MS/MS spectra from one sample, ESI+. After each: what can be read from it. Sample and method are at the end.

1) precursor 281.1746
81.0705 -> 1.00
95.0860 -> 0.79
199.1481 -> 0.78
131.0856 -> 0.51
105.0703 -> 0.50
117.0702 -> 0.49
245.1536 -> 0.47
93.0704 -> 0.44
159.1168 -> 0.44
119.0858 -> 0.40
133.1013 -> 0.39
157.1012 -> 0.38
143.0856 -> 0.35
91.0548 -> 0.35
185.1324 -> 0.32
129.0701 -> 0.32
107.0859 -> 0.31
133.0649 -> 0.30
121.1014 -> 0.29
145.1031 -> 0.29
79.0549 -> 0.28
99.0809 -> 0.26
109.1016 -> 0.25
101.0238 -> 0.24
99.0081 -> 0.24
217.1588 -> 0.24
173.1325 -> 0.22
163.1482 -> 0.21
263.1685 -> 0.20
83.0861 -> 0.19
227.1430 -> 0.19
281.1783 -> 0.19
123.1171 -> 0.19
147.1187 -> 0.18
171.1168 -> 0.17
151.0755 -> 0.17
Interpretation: Main product ions: 199.1481 C15H19+, 131.0856 C10H11+, 95.0860 C7H11+, 81.0705 C6H9+. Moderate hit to 12,15-dihydroxy-7-methyl-8-oxabicyclo[11.3.0]hexadeca-2,10-dien-9-one, CC1CCCC=CC2CC(O)CC2C(O)C=CC(=O)O1; C16H24O4 as [M+H]+. The formula is firmer than the structure. Belongs to Macrolides and analogues. Eluted at 213 s.

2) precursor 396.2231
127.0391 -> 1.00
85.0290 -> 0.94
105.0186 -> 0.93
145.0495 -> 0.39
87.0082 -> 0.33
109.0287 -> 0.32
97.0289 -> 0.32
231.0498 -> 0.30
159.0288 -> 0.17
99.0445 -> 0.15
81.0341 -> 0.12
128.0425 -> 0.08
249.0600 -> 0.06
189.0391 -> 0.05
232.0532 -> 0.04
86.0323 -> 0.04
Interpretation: Peaks explained: 127.0391 C6H7O3+, 105.0186 C3H5O4+, 85.0290 C4H5O2+. C17H34NO9+; most likely C17H30O9 as [M+NH4]+. No structure assigned. Likely class: Fatty Acyls. Eluted at 213 s.
Structure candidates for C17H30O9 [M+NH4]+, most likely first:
0.17 CCCCCCCCOC1OC(COC(=O)CC(=O)O)C(O)C(O)C1O (in silico)
0.83 other

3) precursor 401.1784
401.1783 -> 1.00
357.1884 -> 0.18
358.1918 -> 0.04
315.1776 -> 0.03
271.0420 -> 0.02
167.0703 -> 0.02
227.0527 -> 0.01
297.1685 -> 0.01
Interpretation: Fragment formulas: 357.1884 C16H30NaO7+, 315.1776 C14H28NaO6+. C17H30NaO9+; most likely C17H30O9 as [M+Na]+. No structure assigned. Eluted at 213 s.
Structure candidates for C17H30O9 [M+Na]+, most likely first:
0.20 CCCCCCCCOC1OC(COC(=O)CC(=O)O)C(O)C(O)C1O (in silico)
0.80 other

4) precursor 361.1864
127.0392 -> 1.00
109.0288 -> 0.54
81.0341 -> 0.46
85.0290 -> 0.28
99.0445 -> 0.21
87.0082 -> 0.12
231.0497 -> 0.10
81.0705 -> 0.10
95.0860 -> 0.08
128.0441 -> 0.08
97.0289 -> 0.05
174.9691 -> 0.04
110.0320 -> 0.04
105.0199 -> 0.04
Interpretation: Fragments: 127.0392 C6H7O3+, 109.0288 C6H5O2+, 99.0445 C5H7O2+, 87.0082 C3H3O3+, 85.0290 C4H5O2+, 81.0341 C5H5O+. Ion formula C17H29O8+; adduct and structure open. Eluted at 214 s.

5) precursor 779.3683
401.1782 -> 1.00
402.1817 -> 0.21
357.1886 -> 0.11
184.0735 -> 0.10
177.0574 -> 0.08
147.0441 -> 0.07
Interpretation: C34H60NaO18+; most likely C17H30O9 as [2M+Na]+. No structure assigned. This ion alone may not settle the call. Eluted at 214 s.

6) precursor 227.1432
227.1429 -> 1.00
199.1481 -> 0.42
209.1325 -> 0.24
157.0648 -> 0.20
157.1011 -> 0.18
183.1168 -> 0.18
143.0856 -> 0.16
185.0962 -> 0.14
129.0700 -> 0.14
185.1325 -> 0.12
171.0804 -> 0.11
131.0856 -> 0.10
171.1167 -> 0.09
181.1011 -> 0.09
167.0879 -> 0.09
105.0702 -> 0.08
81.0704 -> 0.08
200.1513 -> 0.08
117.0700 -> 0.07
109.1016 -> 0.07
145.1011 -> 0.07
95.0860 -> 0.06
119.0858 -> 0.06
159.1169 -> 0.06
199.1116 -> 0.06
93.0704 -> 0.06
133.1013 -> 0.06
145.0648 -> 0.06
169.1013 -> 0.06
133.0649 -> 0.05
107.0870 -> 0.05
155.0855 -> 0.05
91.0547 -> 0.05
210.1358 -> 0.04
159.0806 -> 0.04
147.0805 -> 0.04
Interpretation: Peaks explained: 209.1325 C16H17+, 199.1481 C15H19+, 157.1011 C12H13+, 157.0648 C11H9O+. Ion formula C16H19O+; adduct and structure open. Possibly formed in the source. Possibly an in-source product of scan 1. Eluted at 215 s.

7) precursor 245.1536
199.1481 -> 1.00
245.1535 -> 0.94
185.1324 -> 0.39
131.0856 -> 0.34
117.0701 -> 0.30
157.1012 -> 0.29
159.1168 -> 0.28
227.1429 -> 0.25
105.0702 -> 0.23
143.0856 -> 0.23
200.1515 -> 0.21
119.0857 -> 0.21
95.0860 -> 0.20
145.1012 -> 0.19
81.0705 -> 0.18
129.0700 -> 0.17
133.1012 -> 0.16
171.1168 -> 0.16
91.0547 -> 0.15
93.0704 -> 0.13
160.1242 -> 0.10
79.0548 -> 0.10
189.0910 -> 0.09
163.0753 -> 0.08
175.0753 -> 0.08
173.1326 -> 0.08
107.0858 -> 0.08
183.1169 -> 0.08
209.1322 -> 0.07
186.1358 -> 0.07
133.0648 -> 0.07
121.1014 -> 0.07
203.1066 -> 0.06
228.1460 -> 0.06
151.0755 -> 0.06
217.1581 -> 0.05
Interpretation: Assigned ions: 199.1481 C15H19+, 185.1324 C14H17+, 131.0856 C10H11+. Ion formula C16H21O2+; adduct and structure open. Possibly formed in the source. May be an in-source fragment of scan 1. Eluted at 215 s.

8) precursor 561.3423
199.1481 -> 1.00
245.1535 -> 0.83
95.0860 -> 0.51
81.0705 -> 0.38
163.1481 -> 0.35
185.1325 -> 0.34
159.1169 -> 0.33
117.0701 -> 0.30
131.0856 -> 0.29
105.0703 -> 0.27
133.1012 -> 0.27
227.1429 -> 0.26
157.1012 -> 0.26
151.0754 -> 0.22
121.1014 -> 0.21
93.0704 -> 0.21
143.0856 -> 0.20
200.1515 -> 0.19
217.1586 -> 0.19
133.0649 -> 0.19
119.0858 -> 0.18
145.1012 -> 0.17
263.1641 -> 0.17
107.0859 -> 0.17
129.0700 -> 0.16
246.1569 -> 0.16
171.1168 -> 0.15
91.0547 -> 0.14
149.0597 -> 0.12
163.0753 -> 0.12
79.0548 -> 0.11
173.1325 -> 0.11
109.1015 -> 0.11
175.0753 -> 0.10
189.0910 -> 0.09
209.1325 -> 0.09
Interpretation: Main product ions: 245.1535 C16H21O2+, 199.1481 C15H19+. Ion formula C32H49O8+; adduct and structure open. Eluted at 216 s.
Structure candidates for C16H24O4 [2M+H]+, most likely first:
0.25 CC1CCCC=CC2CC(O)CC2C(O)C=CC(=O)O1
0.05 CC1CCCC=CC2CC(O)CC2(O)CC=CC(=O)O1
0.04 6alpha-hydroxybrefeldin C, CC1CCCC=CC2CCC(O)C2C(O)C=CC(=O)O1
0.04 4-epi-8alpha-hydroxy-15-epi-brefeldin C, CC1CCCC=CC2C(O)CCC2C(O)C=CC(=O)O1
0.62 other

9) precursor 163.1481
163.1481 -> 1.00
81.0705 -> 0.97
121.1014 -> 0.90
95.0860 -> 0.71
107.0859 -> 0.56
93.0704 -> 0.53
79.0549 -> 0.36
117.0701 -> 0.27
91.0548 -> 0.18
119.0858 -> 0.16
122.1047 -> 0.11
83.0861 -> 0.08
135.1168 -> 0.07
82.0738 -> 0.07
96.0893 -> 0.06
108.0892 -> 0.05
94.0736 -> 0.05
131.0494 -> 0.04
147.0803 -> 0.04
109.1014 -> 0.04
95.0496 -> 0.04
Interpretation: Main product ions: 121.1014 C9H13+, 107.0859 C8H11+, 95.0860 C7H11+, 93.0704 C7H9+, 81.0705 C6H9+, 79.0549 C6H7+. Ion formula C12H19+; adduct and structure open. Eluted at 217 s.

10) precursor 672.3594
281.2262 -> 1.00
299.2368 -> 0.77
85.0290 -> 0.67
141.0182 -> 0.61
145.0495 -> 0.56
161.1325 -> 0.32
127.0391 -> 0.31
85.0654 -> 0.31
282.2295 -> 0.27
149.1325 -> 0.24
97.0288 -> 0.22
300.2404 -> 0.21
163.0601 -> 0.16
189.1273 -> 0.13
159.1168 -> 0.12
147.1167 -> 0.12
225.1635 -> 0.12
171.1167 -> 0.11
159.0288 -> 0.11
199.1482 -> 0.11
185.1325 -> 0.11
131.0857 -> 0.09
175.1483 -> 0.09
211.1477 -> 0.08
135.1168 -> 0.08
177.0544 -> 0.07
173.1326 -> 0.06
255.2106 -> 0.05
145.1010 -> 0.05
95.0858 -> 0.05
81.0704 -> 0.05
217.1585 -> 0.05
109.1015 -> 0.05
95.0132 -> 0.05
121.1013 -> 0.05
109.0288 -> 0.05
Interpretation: C33H54NO13+; most likely C33H50O13 as [M+NH4]+. No structure assigned. Likely class: Steroids and steroid derivatives. Eluted at 217 s.

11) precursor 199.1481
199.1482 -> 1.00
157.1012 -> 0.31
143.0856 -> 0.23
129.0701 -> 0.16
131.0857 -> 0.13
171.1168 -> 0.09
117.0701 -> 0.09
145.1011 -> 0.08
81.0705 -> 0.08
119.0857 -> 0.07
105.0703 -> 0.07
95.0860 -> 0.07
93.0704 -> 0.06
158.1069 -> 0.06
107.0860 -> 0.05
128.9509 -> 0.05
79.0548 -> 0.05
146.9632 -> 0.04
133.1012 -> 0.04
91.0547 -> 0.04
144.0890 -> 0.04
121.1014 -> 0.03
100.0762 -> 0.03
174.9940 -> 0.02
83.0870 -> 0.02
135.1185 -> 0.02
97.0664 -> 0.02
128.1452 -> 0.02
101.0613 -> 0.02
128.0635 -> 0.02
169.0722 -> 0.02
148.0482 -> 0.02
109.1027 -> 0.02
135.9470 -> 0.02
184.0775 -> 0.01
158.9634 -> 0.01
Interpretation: Peaks explained: 157.1012 C12H13+, 143.0856 C11H11+, 129.0701 C10H9+. Ion formula C15H19+; adduct and structure open. Possibly formed in the source. Eluted at 218 s.

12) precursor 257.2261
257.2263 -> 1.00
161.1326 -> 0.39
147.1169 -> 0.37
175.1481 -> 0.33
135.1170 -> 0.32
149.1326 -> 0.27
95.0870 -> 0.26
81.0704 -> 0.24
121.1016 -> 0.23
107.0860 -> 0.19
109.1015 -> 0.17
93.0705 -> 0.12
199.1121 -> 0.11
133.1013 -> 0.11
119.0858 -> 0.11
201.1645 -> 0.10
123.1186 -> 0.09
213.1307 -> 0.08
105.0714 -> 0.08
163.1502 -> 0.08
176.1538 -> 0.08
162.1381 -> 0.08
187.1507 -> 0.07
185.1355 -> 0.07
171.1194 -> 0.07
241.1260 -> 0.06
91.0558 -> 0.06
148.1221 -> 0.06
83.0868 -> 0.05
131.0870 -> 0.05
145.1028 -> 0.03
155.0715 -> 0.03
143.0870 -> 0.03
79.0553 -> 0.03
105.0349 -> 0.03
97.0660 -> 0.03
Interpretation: Ion formula C19H29+; adduct and structure open. Eluted at 222 s.
Structure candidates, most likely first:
0.17 Androstane-3,17-diol, CC12CCC3C(CCC4CC(O)CCC43C)C1CCC2O as [M+H-2H2O]+
0.09 CC12CCCC1C1CC=C3CC(O)CCC3(C)C1CC2 as [M+H-H2O]+
0.09 CC12CCCC=C1CCC1C2CCC2(C)C(O)CCC12 as [M+H-H2O]+
0.65 other

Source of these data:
Source: Zea mays
Instrument: Q-Exactive
Method: Q-Exactive LC-MS/MS
Health: healthy
Data set: 3D-Maize I
Repository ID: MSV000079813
